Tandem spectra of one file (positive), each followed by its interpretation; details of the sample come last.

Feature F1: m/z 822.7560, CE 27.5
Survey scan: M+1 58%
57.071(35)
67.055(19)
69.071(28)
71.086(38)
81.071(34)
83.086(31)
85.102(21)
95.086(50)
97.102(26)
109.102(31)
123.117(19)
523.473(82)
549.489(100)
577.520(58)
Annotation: Lipid: TG 48:1 (C51H96O6, [M+NH4]+). Sum composition; the individual chains are not resolved. Observed at 1.2 min.
Fragment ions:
  57.071 C4H9+
  67.055 C5H7+
  69.071 C5H9+
  71.086 C5H11+
  81.071 C6H9+
  83.086 C6H11+
  85.102 C6H13+
  95.086 C7H11+
  97.102 C7H13+
  109.102 C8H13+
  523.473 C33H63O4+
  549.489 C35H65O4+

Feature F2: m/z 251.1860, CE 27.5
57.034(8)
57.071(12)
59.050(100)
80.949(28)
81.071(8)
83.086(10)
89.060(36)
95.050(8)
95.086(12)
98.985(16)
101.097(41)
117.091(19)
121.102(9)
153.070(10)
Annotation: Ion C12H27O5+, likely [M+H]+ of C12H26O5; structure open. Observed at 1.2 min.
Fragment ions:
  57.034 C3H5O+
  57.071 C4H9+
  59.050 C3H7O+
  81.071 C6H9+
  83.086 C6H11+
  89.060 C4H9O2+
  95.050 C6H7O+
  95.086 C7H11+
  101.097 C6H13O+
  117.091 C6H13O2+

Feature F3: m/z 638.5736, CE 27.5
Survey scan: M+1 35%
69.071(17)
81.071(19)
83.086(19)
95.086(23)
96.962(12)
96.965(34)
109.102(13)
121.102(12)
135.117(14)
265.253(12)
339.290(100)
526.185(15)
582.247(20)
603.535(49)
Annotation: Level 3: DG 18:1_18:1 | C39H72O5 | [M+NH4]+. Double-bond positions are not determined. Observed at 1.2 min.
Fragment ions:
  69.071 C5H9+
  81.071 C6H9+
  83.086 C6H11+
  95.086 C7H11+
  109.102 C8H13+
  265.253 C18H33O+
  339.290 C21H39O3+

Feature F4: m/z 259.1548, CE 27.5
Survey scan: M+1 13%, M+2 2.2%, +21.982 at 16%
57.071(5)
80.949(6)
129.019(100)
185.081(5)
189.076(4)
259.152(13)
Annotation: Ion C13H23O5+, likely [M+H]+ of C13H22O5; structure open. Class: Keto acids and derivatives. Observed at 1.2 min.
Fragment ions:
  57.071 C4H9+
  129.019 C5H5O4+
  185.081 C9H13O4+ (C4H10O lost)
  259.152 precursor
Possible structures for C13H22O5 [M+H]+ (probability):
  bis(2-methylpropyl) 3-oxopentanedioate, CC(C)COC(=O)CC(=O)CC(=O)OCC(C)C: 0.09
  dibutyl 3-oxopentanedioate, CCCCOC(=O)CC(=O)CC(=O)OCCCC: 0.08
  dibutyl 2-acetylpropanedioate, CCCCOC(=O)C(C(C)=O)C(=O)OCCCC: 0.06
  bis(2-methylpropyl) 2-acetylpropanedioate, CC(=O)C(C(=O)OCC(C)C)C(=O)OCC(C)C: 0.05
  none of these: 0.72

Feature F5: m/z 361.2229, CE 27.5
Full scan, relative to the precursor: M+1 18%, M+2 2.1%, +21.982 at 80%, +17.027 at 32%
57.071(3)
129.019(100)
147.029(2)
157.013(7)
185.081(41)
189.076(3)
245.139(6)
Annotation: [M+H]+, C18H32O7, CCCCOC(=O)CC(O)(CC(=O)OCCCC)C(=O)OCCCC, Tributyl citrate [level 2]. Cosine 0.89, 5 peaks. Observed at 1.3 min.
Fragment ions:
  57.071 C4H9+ from *CCCC
  129.019 C5H5O4+
  157.013 C6H5O5+
  185.081 C9H13O4+

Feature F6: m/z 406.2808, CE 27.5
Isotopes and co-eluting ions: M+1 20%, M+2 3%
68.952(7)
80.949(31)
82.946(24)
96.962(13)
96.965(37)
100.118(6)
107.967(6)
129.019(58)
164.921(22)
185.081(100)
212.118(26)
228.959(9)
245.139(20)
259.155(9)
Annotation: Ion C20H40NO7+, likely [M+NH4]+ of C20H36O7; structure open. Observed at 1.3 min.
Fragment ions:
  129.019 C5H5O4+
  185.081 C9H13O4+
  245.139 C12H21O5+
  259.155 C13H23O5+
Possible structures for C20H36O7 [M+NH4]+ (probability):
  CCCCCCOC(=O)C(O)(CC(=O)OCCCC)CC(=O)OCCCC: 0.20
  CCCCCCOC(=O)CC(O)(CC(=O)OCCCC)C(=O)OCCCC (in silico): 0.12
  none of these: 0.68

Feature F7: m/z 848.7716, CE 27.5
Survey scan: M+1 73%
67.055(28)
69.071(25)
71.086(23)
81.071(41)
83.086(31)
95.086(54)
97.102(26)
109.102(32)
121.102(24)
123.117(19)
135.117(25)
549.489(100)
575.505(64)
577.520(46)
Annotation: Lipid: TG 50:2 (C53H98O6, [M+NH4]+). Sum composition; the individual chains are not resolved. Observed at 1.3 min.
Fragment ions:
  67.055 C5H7+
  69.071 C5H9+
  71.086 C5H11+
  81.071 C6H9+
  83.086 C6H11+
  95.086 C7H11+
  97.102 C7H13+
  109.102 C8H13+
  549.489 C35H65O4+
  575.505 C37H67O4+
  577.520 C37H69O4+

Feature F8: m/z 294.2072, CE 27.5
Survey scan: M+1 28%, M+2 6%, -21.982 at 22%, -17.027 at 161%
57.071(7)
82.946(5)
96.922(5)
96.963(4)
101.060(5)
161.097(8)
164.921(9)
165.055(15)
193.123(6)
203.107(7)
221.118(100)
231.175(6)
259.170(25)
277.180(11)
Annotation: Ion formula C17H28NO3+; adduct and structure open. Observed at 1.3 min.
Fragment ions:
  57.071 C4H9+
  101.060 C5H9O2+
  161.097 C11H13O+
  165.055 C9H9O3+
  193.123 C12H17O2+
  221.118 C13H17O3+ (C4H11N lost)
  231.175 C16H23O+ (CH5NO2 lost)
  259.170 C17H23O2+ (H2O + NH3 lost)
  277.180 C17H25O3+ (NH3 lost)

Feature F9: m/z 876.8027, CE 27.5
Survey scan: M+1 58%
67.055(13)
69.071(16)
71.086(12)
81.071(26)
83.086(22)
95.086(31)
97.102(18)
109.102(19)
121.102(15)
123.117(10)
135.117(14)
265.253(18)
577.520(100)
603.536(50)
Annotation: Level 3: TG 52:2 | C55H102O6 | [M+NH4]+. Only the total of carbons and double bonds is known. Observed at 1.3 min.
Fragment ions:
  67.055 C5H7+
  69.071 C5H9+
  71.086 C5H11+
  81.071 C6H9+
  83.086 C6H11+
  95.086 C7H11+
  97.102 C7H13+
  109.102 C8H13+
  265.253 C18H33O+
  577.520 C37H69O4+
  603.536 C39H71O4+

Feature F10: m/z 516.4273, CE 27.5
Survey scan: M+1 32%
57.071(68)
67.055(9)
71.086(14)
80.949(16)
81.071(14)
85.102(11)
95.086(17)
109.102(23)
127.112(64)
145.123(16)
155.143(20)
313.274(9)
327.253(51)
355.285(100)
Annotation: Ion C29H58NO6+, likely [M+NH4]+ of C29H54O6; structure open. Observed at 1.3 min.
Fragment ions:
  57.071 C4H9+
  67.055 C5H7+
  71.086 C5H11+
  81.071 C6H9+
  85.102 C6H13+
  95.086 C7H11+
  109.102 C8H13+
  127.112 C8H15O+
  145.123 C8H17O2+
  155.143 C10H19O+
  313.274 C19H37O3+
  327.253 C19H35O4+
  355.285 C21H39O4+

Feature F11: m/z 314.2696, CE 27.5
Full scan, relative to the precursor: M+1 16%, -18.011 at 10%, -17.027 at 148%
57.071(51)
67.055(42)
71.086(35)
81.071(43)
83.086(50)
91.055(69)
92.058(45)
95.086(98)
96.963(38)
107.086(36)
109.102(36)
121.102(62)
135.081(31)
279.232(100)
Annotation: Ion formula C18H36NO3+; adduct and structure open. Observed at 1.3 min.
Fragment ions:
  57.071 C4H9+
  67.055 C5H7+
  71.086 C5H11+
  81.071 C6H9+
  83.086 C6H11+
  91.055 C7H7+
  95.086 C7H11+
  107.086 C8H11+
  109.102 C8H13+
  135.081 C9H11O+
  279.232 C18H31O2+ (H2O + NH3 lost)

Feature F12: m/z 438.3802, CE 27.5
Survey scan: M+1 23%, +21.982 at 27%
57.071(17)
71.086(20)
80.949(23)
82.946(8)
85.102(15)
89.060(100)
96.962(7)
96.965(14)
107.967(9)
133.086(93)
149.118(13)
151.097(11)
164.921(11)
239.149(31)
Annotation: Ion C23H52NO6+, likely [M+NH4]+ of C23H48O6; structure open. Class: Organooxygen compounds. Observed at 1.3 min.
Fragment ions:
  57.071 C4H9+
  71.086 C5H11+
  85.102 C6H13+
  151.097 C6H15O4+
  239.149 C10H23O6+
Possible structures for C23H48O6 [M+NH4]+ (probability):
  2-[2-[2-[2-(2-tridecoxyethoxy)ethoxy]ethoxy]ethoxy]ethanol, CCCCCCCCCCCCCOCCOCCOCCOCCOCCO: 0.30
  none of these: 0.70

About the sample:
Source: Homo sapiens
Mass spectrometer: Thermo Q Exactive Orbitrap
Preparation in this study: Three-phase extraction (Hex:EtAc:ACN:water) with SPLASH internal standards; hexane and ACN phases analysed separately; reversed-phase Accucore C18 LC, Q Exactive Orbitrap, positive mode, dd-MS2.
Run details: extract: hexane phase (neutral lipids); clinical group: healthy; material: adipose tissue; extraction phase: HEX; chromatography: Reversed phase; Thermo Accucore C18 (150 x 2.1mm,2.6um)
Study: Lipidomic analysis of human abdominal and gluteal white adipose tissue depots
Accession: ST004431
